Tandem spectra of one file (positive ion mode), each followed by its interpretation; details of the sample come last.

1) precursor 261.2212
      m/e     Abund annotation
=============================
  67.0546       127   C5H7+
  71.0859       152  C5H11+
  93.0699       147   C7H9+
  95.0856       161  C7H11+
  99.0804       174 C6H11O+
 121.1013       153  C9H13+
 131.0857       130 C10H11+
 145.1015       143 C11H13+
 147.0808       224 C10H11O+
 147.1170       522 C11H15+
 161.1328       124 C12H17+
 173.1324       141 C13H17+ (loss of C5H12O)
 243.2111       360 C18H27+ (loss of H2O)
 261.2215      1000 C18H29O+ precursor
Identity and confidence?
Ion formula C18H29O+; adduct and structure open. Elutes at 5.6 min.

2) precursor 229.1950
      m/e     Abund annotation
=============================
  81.0702        82   C6H9+
  93.0699        55   C7H9+
  95.0855        95  C7H11+
 105.0700        59   C8H9+
 107.0855        75  C8H11+
 119.0857        92  C9H11+
 121.1011        76  C9H13+
 133.1016       119 C10H13+ (loss of C7H12)
 135.1171       108 C10H15+ (loss of C7H10)
 147.1170       101 C11H15+ (loss of C6H10)
 159.1176        94 C12H15+ (loss of C5H10)
 173.1324       132 C13H17+ (loss of C4H8)
 187.1477        59 C14H19+ (loss of C3H6)
 229.1953      1000 C17H25+ precursor
Which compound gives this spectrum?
Ion formula C17H25+; adduct and structure open. Elutes at 5.7 min.

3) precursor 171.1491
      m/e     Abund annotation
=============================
  55.0548        96   C4H7+
  72.0448       587 C3H6NO+ (loss of C6H13N)
  72.9376        55
  83.0859       181 C6H11+ (loss of C3H8N2O)
  88.9529       272
  89.0711       896 C3H9N2O+ (loss of C6H10)
  89.9401       146
 100.1121        52 C6H14N+ (loss of C3H5NO)
 125.9612       131
 130.9666       220
 143.0857        97
 148.9773       701
 156.0938        52
 171.1494      1000 C9H19N2O+ precursor
Which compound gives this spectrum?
Ion formula C9H19N2O+; adduct and structure open. Elutes at 5.7 min.
Ranked candidates for C9H18N2O [M+H]+: 3-Cyclohexyl-1,1-dimethylurea, CN(C)C(=O)NC1CCCCC1: 37%; none of these: 63%

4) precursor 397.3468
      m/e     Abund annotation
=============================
  69.0704        86   C5H9+
  81.0703       291   C6H9+
  95.0857       104  C7H11+
 107.0856        95  C8H11+
 109.1016       258  C8H13+
 121.1015        80  C9H13+
 135.0807      1000 C9H11O+
 149.0966       130 C10H13O+
 159.1181       107
 161.0965       764 C11H13O+
 161.1325        81 C12H17+
 175.1118       866 C12H15O+
 175.1484        83 C13H19+
 189.1280       849 C13H17O+
Identity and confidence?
Ion formula C28H45O+; adduct and structure open. Elutes at 6.1 min.

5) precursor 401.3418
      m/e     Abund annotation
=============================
  80.9483       147
  81.0702       146   C6H9+
  95.0859       285  C7H11+
 107.0859       299  C8H11+
 109.1015       221  C8H13+
 121.1013       118  C9H13+
 133.1012       260 C10H13+
 147.1166       106 C11H15+
 149.0964      1000 C10H13O+
 149.1332       111 C11H17+
 159.1168       114 C12H15+
 161.1326       120 C12H17+
 383.3314       532 C27H43O+ (loss of H2O)
 401.3461       428 C27H45O2+ precursor
Best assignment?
Ion formula C27H45O2+; adduct and structure open. Class: Steroids and steroid derivatives. Elutes at 6.0 min.

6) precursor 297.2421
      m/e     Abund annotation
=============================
  67.0546       391   C5H7+
  69.0704       200   C5H9+
  79.0547       195   C6H7+
  81.0703       560   C6H9+
  83.0859       155  C6H11+
  93.0701       255   C7H9+
  95.0856       551  C7H11+
 107.0858       167  C8H11+
 109.1014       357  C8H13+
 121.1015       254  C9H13+
 232.9289       170
 261.2215       435 C18H29O+ (loss of 2 H2O)
 279.2325      1000 C18H31O2+ (loss of H2O)
 297.2443       161 C18H33O3+ precursor
Annotation?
Ion formula C18H33O3+; adduct and structure open. Elutes at 6.2 min.

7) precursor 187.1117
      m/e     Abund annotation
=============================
  70.9020         9
  83.0857        18  C6H11+
  88.0218       113
 109.0721         8
 117.0700       277 C9H9+ (loss of C4H6O)
 118.9670         9
 122.9642        10
 131.0858        45 C10H11+ (loss of C3H4O)
 144.0930         9
 145.0649       144 C10H9O+ (loss of C3H6)
 145.1016        43 C11H13+ (loss of C2H2O)
 159.1172       134 C12H15+ (loss of CO)
 172.0886        58 C12H12O+•
 187.1120      1000 C13H15O+ precursor
Best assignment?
Ion formula C13H15O+; adduct and structure open. Elutes at 6.1 min.

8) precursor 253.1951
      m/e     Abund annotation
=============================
  95.0857        68  C7H11+
 117.0700        65   C9H9+
 141.0701        53  C11H9+
 155.0857       447 C12H11+ (loss of C7H14)
 159.1171       221 C12H15+ (loss of C7H10)
 169.1014       105 C13H13+ (loss of C6H12)
 171.1174        43 C13H15+ (loss of C6H10)
 173.1327        81 C13H17+ (loss of C6H8)
 183.1171       114 C14H15+ (loss of C5H10)
 197.1327       235 C15H17+ (loss of C4H8)
 210.1404        60 C16H18+•
 211.1484       473 C16H19+ (loss of C3H6)
 212.1510        40
 253.1953      1000 C19H25+ precursor
Identity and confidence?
Ion formula C19H25+; adduct and structure open. Elutes at 5.9 min.

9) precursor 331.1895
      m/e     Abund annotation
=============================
  57.0706        83   C4H9+
  64.9778        89
  81.0702        86   C6H9+
  95.0860        94  C7H11+
 149.0964       413 C10H13O+
 159.0807        82 C11H11O+
 175.1121       100 C12H15O+
 189.1272        90 C13H17O+
 203.1064        95 C13H15O2+
 267.1752       122 C19H23O+ (loss of CH2O2 + H2O)
 285.1844        90 C19H25O2+ (loss of CH2O2)
 313.1801       121 C20H25O3+ (loss of H2O)
 313.2727        88
 331.1895      1000 C20H27O4+ precursor
What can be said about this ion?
Ion formula C20H27O4+; adduct and structure open. Elutes at 6.2 min.
Ranked candidates for C20H26O4 [M+H]+: 15-Hydroxy-7-oxodehydroabietic acid, CC(C)(O)c1ccc2c(c1)C(=O)CC1C(C)(C(=O)O)CCCC21C: 13%; CC(C)c1c(O)ccc2c1CCC1C(C)(C(=O)O)CC(=O)CC21C: 5%; none of these: 82%

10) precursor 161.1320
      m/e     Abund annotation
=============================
  55.0548        20   C4H7+
  67.0546        43 C5H7+ (loss of C7H10)
  69.0703        40 C5H9+ (loss of C7H8)
  79.0545        33 C6H7+ (loss of C6H10)
  81.0701       141 C6H9+ (loss of C6H8)
  91.0543       135 C7H7+ (loss of C5H10)
  93.0701        82 C7H9+ (loss of C5H8)
  95.0856        37 C7H11+ (loss of C5H6)
 105.0700       394 C8H9+ (loss of C4H8)
 107.0858        23 C8H11+ (loss of C4H6)
 119.0857       451 C9H11+ (loss of C3H6)
 120.0887        25
 133.1013       292 C10H13+ (loss of C2H4)
 161.1327      1000 C12H17+ precursor
Annotation?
Ion formula C12H17+; adduct and structure open. Elutes at 5.7 min.

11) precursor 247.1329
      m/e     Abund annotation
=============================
  99.0442       559 C5H7O2+
 101.0598       176 C5H9O2+
 119.0856       213  C9H11+
 133.0647       199  C9H9O+
 145.0649       230 C10H9O+
 159.1170       327 C12H15+ (loss of C3H4O3)
 169.1015       148 C13H13+ (loss of C2H6O3)
 183.1170       164 C14H15+ (loss of CH2O2 + H2O)
 185.0962       302 C13H13O+ (loss of C2H6O2)
 187.1118       728 C13H15O+ (loss of C2H4O2)
 201.1274       527 C14H17O+ (loss of CH2O2)
 211.1122       174 C15H15O+ (loss of 2 H2O)
 229.1226      1000 C15H17O2+ (loss of H2O)
 247.1331       572 C15H19O3+ precursor
Annotation?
Ion formula C15H19O3+; adduct and structure open. Elutes at 5.6 min.

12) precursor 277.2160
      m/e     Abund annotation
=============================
  67.0547       217   C5H7+
  81.0701       432   C6H9+
  93.0701       469   C7H9+
  95.0493       385  C6H7O+
  95.0857       380  C7H11+
 107.0857       416  C8H11+
 109.1012       184  C8H13+
 119.0862       156  C9H11+
 121.1013       216  C9H13+
 135.1173       294 C10H15+
 147.1171       175 C11H15+
 149.1330       199 C11H17+
 151.1124       452 C10H15O+
 277.2159      1000 C18H29O2+ precursor
Identity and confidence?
Ion formula C18H29O2+; adduct and structure open. Elutes at 6.0 min.

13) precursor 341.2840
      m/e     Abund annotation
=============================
  81.0702       276   C6H9+
  85.0650       402  C5H9O+
  95.0857       224  C7H11+
 107.0858       101  C8H11+
 109.1013       237  C8H13+
 121.1014       137  C9H13+
 159.1175       232 C12H15+
 161.1328       218 C12H17+
 173.1322        99 C13H17+
 213.1645       136 C16H21+
 227.1804       124 C17H23+
 241.1950       142 C18H25+
 323.2740       227 C24H35+ (loss of H2O)
 341.2843      1000 C24H37O+ precursor
Annotation?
Ion formula C24H37O+; adduct and structure open. Elutes at 5.6 min.

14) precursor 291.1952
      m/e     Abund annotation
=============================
  79.0546        73   C6H7+
  81.0702       158   C6H9+
  91.0545        58   C7H7+
  93.0701       167   C7H9+
  95.0856       177  C7H11+
  97.0649       179  C6H9O+
 107.0857       147  C8H11+
 109.1015        74  C8H13+
 121.1013       144  C9H13+
 135.1171       144 C10H15+
 159.1168        61 C12H15+
 263.2011       214 C17H27O2+ (loss of CO)
 273.1852       228 C18H25O2+ (loss of H2O)
 291.1959      1000 C18H27O3+ precursor
Best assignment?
Ion formula C18H27O3+; adduct and structure open. Elutes at 5.8 min.
Ranked candidates for C18H26O3 [M+H]+: oxabolone, CC12CCC3C4CCC(=O)C(O)=C4CCC3C1CCC2O: 48%; none of these: 52%

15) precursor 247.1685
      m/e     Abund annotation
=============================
  81.0701       154   C6H9+
  93.0700       119   C7H9+
 101.0599       121 C5H9O2+
 105.0700       204   C8H9+
 119.0857       361  C9H11+
 133.1013       308 C10H13+
 145.1013       156 C11H13+
 147.1169       146 C11H15+
 169.1015       135 C13H13+ (loss of C3H10O2)
 185.1327       139 C14H17+ (loss of C2H6O2)
 187.1483       558 C14H19+ (loss of C2H4O2)
 211.1484       295 C16H19+ (loss of 2 H2O)
 229.1590       257 C16H21O+ (loss of H2O)
 247.1694      1000 C16H23O2+ precursor
Which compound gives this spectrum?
Ion formula C16H23O2+; adduct and structure open. Elutes at 5.7 min.

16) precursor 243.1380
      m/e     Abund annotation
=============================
  81.0703       102   C6H9+
 159.0807        44 C11H11O+ (loss of C5H8O)
 163.0755       167 C10H11O2+ (loss of C6H8)
 173.0966       112 C12H13O+ (loss of C4H6O)
 173.1321        48 C13H17+ (loss of C3H2O2)
 183.1172       102 C14H15+ (loss of C2H4O2)
 186.1045        45
 187.1123        82 C13H15O+ (loss of C3H4O)
 197.1326        84 C15H17+ (loss of CH2O2)
 199.1121       507 C14H15O+ (loss of C2H4O)
 201.1274        94 C14H17O+ (loss of C2H2O)
 215.1438       410 C15H19O+ (loss of CO)
 225.1277       168 C16H17O+ (loss of H2O)
 243.1382      1000 C16H19O2+ precursor
Which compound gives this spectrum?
Ion formula C16H19O2+; adduct and structure open. Elutes at 5.9 min.

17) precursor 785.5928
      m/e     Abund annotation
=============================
  95.0856        56  C7H11+
 135.1169        72 C10H15+
 147.1171        49 C11H15+
 149.1329        58 C11H17+
 161.1329        57 C12H17+
 195.1381        66 C12H19O2+
 215.1797        78 C16H23+
 221.1541        55 C14H21O2+
 243.2108        51 C18H27+
 247.1691        50 C16H23O2+
 321.2586        60 C24H33+
 339.2686       135 C24H35O+
 357.2795      1000 C24H37O2+
 358.2827       109
Which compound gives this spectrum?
Ion formula C48H81O8+; adduct and structure open. Class: Steroids and steroid derivatives. Elutes at 5.8 min.
Ranked candidates for C24H40O4 [2M+H]+: Deoxycholic acid, CC(CCC(=O)O)C1CCC2C3CCC4CC(O)CCC4(C)C3CC(O)C12C: 30%; ChenoDeoxyCholic acid, CC(CCC(=O)O)C1CCC2C3C(O)CC4CC(O)CCC4(C)C3CCC12C: 13%; Hyodeoxycholic acid, CC(CCC(=O)O)C1CCC2C3CC(O)C4CC(O)CCC4(C)C3CCC12C: 5%; CC(CCC(=O)O)C1CCC2C3CCC4CC(O)CCC4(C)C3C(O)CC12C: 4%; 1beta,3alpha-Dihydroxy-5beta-cholan-24-oic Acid, CC(CCC(=O)O)C1CCC2C3CCC4CC(O)CC(O)C4(C)C3CCC12C: 3%; none of these: 45%

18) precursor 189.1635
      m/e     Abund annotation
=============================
  67.0547        28   C5H7+
  81.0701       186   C6H9+
  91.0544        42 C7H7+ (loss of C7H14)
  93.0700       148 C7H9+ (loss of C7H12)
  95.0856       278 C7H11+ (loss of C7H10)
 105.0700       117 C8H9+ (loss of C6H12)
 107.0857       202 C8H11+ (loss of C6H10)
 109.1013        88 C8H13+ (loss of C6H8)
 119.0857       133 C9H11+ (loss of C5H10)
 121.1014        40 C9H13+ (loss of C5H8)
 133.1013       277 C10H13+ (loss of C4H8)
 147.1170       147 C11H15+ (loss of C3H6)
 161.1328       108 C12H17+ (loss of C2H4)
 189.1640      1000 C14H21+ precursor
What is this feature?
Ion formula C14H21+; adduct and structure open. Elutes at 5.7 min.

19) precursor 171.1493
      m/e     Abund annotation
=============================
  72.0448       610 C3H6NO+ (loss of C6H13N)
  72.9375        87
  83.0858       178 C6H11+ (loss of C3H8N2O)
  88.9529       244
  89.0711       824 C3H9N2O+ (loss of C6H10)
  89.9400       105
 100.1119        36 C6H14N+ (loss of C3H5NO)
 107.9504        96
 116.9721        42
 125.9611       103
 130.9668       205
 143.0852        35
 148.9773       643
 171.1494      1000 C9H19N2O+ precursor
What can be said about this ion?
Ion formula C9H19N2O+; adduct and structure open. Elutes at 6.2 min.
Ranked candidates for C9H18N2O [M+H]+: 3-Cyclohexyl-1,1-dimethylurea, CN(C)C(=O)NC1CCCCC1: 38%; none of these: 62%

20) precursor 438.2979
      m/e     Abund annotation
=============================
  81.0699        30   C6H9+
  83.0857        32  C6H11+
  84.0811        94 C5H10N+
  95.0854        66  C7H11+
 107.0855        25
 121.1012        31
 155.0104        33 C3H8O5P+
 266.2846      1000 C18H36N+
 267.2870        33
 284.2946       441 C18H38NO+
 285.2964        26
 364.2632        76
 420.2867       218 C21H43NO5P+ (loss of H2O)
 438.2981       251 C21H45NO6P+ precursor
Which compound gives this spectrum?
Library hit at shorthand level: LPE O-16:1 | C21H44NO6P | [M+H]+. Elutes at 6.3 min.

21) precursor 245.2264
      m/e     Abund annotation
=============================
  67.0547       153   C5H7+
  81.0702       154   C6H9+
  93.0702       126   C7H9+
  95.0858       234  C7H11+
 107.0855       122  C8H11+
 109.1014       129  C8H13+
 119.0857       259  C9H11+
 121.1013       204  C9H13+
 133.1012       253 C10H13+
 147.1170       244 C11H15+ (loss of C7H14)
 149.1327       170 C11H17+ (loss of C7H12)
 161.1326       290 C12H17+ (loss of C6H12)
 175.1483       135 C13H19+ (loss of C5H10)
 245.2265      1000 C18H29+ precursor
What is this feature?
Ion formula C18H29+; adduct and structure open. Elutes at 6.3 min.

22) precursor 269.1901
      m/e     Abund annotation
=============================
  81.0700        59   C6H9+
 107.0860        52  C8H11+
 147.0809       249 C10H11O+
 171.0810       354 C12H11O+ (loss of C7H14)
 171.1169        69 C13H15+ (loss of C6H10O)
 181.1008        58 C14H13+ (loss of C5H12O)
 185.1326        69 C14H17+ (loss of C5H8O)
 187.1119       839 C13H15O+ (loss of C6H10)
 199.1119       396 C14H15O+ (loss of C5H10)
 209.1332        86 C16H17+ (loss of C3H8O)
 213.1274       488 C15H17O+ (loss of C4H8)
 227.1441       609 C16H19O+ (loss of C3H6)
 251.1812        65
 269.1902      1000 C19H25O+ precursor
Annotation?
Ion formula C19H25O+; adduct and structure open. Class: Prenol lipids. Elutes at 6.1 min.

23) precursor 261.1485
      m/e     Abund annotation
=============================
  99.0442       408 C5H7O2+
 101.0599       190 C5H9O2+
 133.1013       208 C10H13+
 147.0806       244 C10H11O+
 159.0807       182 C11H11O+
 161.0964       134 C11H13O+
 183.1170       140 C14H15+ (loss of C2H6O3)
 197.1328       136 C15H17+ (loss of CH2O2 + H2O)
 199.1119       325 C14H15O+ (loss of C2H6O2)
 201.1276       215 C14H17O+ (loss of C2H4O2)
 215.1435       472 C15H19O+ (loss of CH2O2)
 225.1279       177 C16H17O+ (loss of 2 H2O)
 243.1382      1000 C16H19O2+ (loss of H2O)
 261.1487       726 C16H21O3+ precursor
Which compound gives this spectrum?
C16H21O3+; most likely C16H20O3 as [M+H]+. No structure assigned. Elutes at 5.9 min.
Ranked candidates: CC(O)C=CC1C=CC(=O)C1=CCCCCCC(=O)O as [M+H-H2O]+: 5%; CC=CCC1C=CC(=O)C1=CCC1CCCC(=O)O1 as [M+H]+: 5%; none of these: 90%

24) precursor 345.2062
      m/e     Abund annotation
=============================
 187.0752        56 C12H11O2+
 203.1068      1000 C13H15O2+
 204.1105        60
 215.1070        95 C14H15O2+
 229.1228        77 C15H17O2+
 243.1382       114 C16H19O2+
 243.1749       127 C17H23O+
 285.1850       126 C19H25O2+ (loss of C2H4O2)
 345.2067       757 C21H29O4+ precursor
Identity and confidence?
C21H29O4+; most likely C21H28O4 as [M+H]+. No structure assigned. Class: Prenol lipids. Elutes at 5.7 min.
Ranked candidates for C21H28O4 [M+H]+: COC(=O)C1(C)CCCC2(C)c3cc(O)c(C(C)C)cc3C(=O)CC12: 13%; COC(=O)C1(C)CCCC2(C)c3cc(OC)c(C(C)=O)cc3CCC12: 10%; COC(=O)C1(C)CCCC2(C)c3ccc(C(C)C)cc3OC(=O)CC12: 5%; none of these: 72%

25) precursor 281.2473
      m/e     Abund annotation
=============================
  69.0704       352   C5H9+
  71.0858       556  C5H11+
  81.0702       364   C6H9+
  93.0702       406   C7H9+
  95.0858      1000  C7H11+
  99.0806       415 C6H11O+
 109.1015       523  C8H13+
 119.0856       326  C9H11+
 149.1328       554 C11H17+
 151.1118       502 C10H15O+
 155.1070       936 C9H15O2+
 183.1380       374 C11H19O2+ (loss of C7H14)
 263.2379       311 C18H31O+ (loss of H2O)
 281.2492       670 C18H33O2+ precursor
Best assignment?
Ion formula C18H33O2+; adduct and structure open. Elutes at 6.1 min.

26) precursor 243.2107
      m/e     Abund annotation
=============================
  67.0548        35   C5H7+
  91.0543        42   C7H7+
  95.0856        40  C7H11+
 109.1015        44  C8H13+
 117.0700        38   C9H9+
 121.1015        47  C9H13+
 131.0856       193 C10H11+
 133.1010        45 C10H13+
 145.1014       168 C11H13+ (loss of C7H14)
 159.1172       143 C12H15+ (loss of C6H12)
 161.1326        49 C12H17+ (loss of C6H10)
 173.1329       212 C13H17+ (loss of C5H10)
 187.1483        57 C14H19+ (loss of C4H8)
 243.2110      1000 C18H27+ precursor
Which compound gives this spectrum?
Ion formula C18H27+; adduct and structure open. Elutes at 5.7 min.

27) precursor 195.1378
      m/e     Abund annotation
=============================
  81.0701       546   C6H9+
  93.0700       276   C7H9+
  95.0857       146  C7H11+
 107.0856       205 C8H11+ (loss of C4H8O2)
 113.9639       125
 121.1013        72 C9H13+ (loss of C3H6O2)
 131.9742        65
 133.1013       107 C10H13+ (loss of C2H6O2)
 135.0443       115
 135.1169      1000 C10H15+ (loss of C2H4O2)
 149.1327       122 C11H17+ (loss of CH2O2)
 159.1171       130 C12H15+ (loss of 2 H2O)
 177.1277       285 C12H17O+ (loss of H2O)
 195.1382       176 C12H19O2+ precursor
Identity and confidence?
Ion formula C12H19O2+; adduct and structure open. Elutes at 5.7 min.

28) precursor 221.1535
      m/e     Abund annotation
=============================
  81.0701       185   C6H9+
  93.0700       185   C7H9+
  95.0856        97  C7H11+
 105.0700       178   C8H9+
 107.0856       349  C8H11+
 119.0857       209  C9H11+
 133.1014       130 C10H13+ (loss of C4H8O2)
 159.1171       180 C12H15+ (loss of C2H6O2)
 161.1327      1000 C12H17+ (loss of C2H4O2)
 165.0912       114 C10H13O2+ (loss of C4H8)
 175.1483       160 C13H19+ (loss of CH2O2)
 185.1328       187 C14H17+ (loss of 2 H2O)
 203.1434       374 C14H19O+ (loss of H2O)
 221.1540       710 C14H21O2+ precursor
Which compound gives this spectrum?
Ion formula C14H21O2+; adduct and structure open. Elutes at 5.7 min.

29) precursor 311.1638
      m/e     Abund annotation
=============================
  81.0702        43   C6H9+
  93.0702        39   C7H9+
  95.0858        57  C7H11+
 109.1012        45  C8H13+
 121.1013        49  C9H13+
 123.1169        36  C9H15+
 147.1174        54 C11H15+
 173.0967       259 C12H13O+
 174.1042       388 C12H14O+•
 255.1749        39 C18H23O+ (loss of C2O2)
 268.1458       123 C18H20O2+•
 283.1694       205 C19H23O2+ (loss of CO)
 296.1406       121 C19H20O3+•
 311.1641      1000 C20H23O3+ precursor
Annotation?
Best ion formula, uncertain: C20H23O3+. Elutes at 5.7 min.

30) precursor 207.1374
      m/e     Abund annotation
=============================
  55.0548        77   C4H7+
  93.0700       186   C7H9+
  99.0441        75 C5H7O2+
 105.0700       219   C8H9+
 107.0857       121  C8H11+
 119.0857       320 C9H11+ (loss of C4H8O2)
 133.1015        96 C10H13+ (loss of C3H6O2)
 145.1013        77 C11H13+ (loss of C2H6O2)
 147.0807        94 C10H11O+ (loss of C3H8O)
 147.1170      1000 C11H15+ (loss of C2H4O2)
 161.1327       114 C12H17+ (loss of CH2O2)
 171.1170        70 C13H15+ (loss of 2 H2O)
 189.1275       179 C13H17O+ (loss of H2O)
 207.1381       156 C13H19O2+ precursor
Identity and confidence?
Ion formula C13H19O2+; adduct and structure open. Elutes at 5.8 min.

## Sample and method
Species: Rattus norvegicus
MS platform: Q Exactive
Preparation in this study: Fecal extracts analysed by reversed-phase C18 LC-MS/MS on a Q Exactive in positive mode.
Treatment: prebiotic diet
Material: feces
Setting: chronic disruption of rhythms
Title: ONR Primary - Rat - fecal
Keywords: ONR, Stool, metabolomics, sleep, GNPS
Repository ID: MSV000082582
